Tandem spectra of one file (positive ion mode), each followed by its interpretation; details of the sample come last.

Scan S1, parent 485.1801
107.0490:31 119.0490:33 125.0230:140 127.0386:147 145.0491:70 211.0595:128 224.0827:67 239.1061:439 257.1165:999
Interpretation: The ion is C26H29O9+. Observed at 469 s.
Fragment ions: 125.0230 C6H5O3+; 127.0386 C6H7O3+; 145.0491 C6H9O4+; 211.0595 C10H11O5+; 239.1061 C16H15O2+; 257.1165 C16H17O3+

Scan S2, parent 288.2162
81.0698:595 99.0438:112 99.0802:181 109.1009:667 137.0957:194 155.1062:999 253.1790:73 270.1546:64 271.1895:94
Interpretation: The ion is C15H30NO4+. Observed at 472 s.
Fragment ions: 81.0698 C6H9+; 99.0438 C5H7O2+ (C10H23NO2 lost); 99.0802 C6H11O+ (C9H19NO3 lost); 109.1009 C8H13+ (C7H17NO4 lost); 137.0957 C9H13O+ (C6H17NO3 lost); 155.1062 C9H15O2+ (C6H15NO2 lost); 253.1790 C15H25O3+ (H2O + NH3 lost); 271.1895 C15H27O4+ (NH3 lost)

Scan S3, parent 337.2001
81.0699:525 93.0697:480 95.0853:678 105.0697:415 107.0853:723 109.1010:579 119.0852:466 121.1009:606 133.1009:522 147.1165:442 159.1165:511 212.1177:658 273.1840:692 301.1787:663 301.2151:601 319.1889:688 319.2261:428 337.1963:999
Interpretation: No annotation. Observed at 484 s.

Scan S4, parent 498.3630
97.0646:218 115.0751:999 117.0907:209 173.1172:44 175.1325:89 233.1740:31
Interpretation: C24H52NO9+; most likely C24H48O9 as [M+NH4]+. No structure assigned. Observed at 486 s.
Fragment ions: 97.0646 C6H9O+; 115.0751 C6H11O2+; 117.0907 C6H13O2+; 173.1172 C9H17O3+; 175.1325 C9H19O3+

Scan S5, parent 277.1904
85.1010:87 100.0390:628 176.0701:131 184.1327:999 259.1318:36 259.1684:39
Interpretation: C16H25N2O2+; most likely C16H24N2O2 as [M+H]+. No structure assigned. Likely class: Benzene and substituted derivatives. Observed at 488 s.
Ranked candidates for C16H24N2O2 [M+H]+: N-hexyl-N'-phenylbutanediamide, CCCCCCNC(=O)CCC(=O)Nc1ccccc1: 0.33; none of these: 0.67
Fragment ions: 85.1010 C6H13+ (C10H12N2O2 lost); 100.0390 C4H6NO2+ (C12H19N lost); 176.0701 C10H10NO2+ (C6H15N lost); 184.1327 C10H18NO2+ (C6H7N lost)
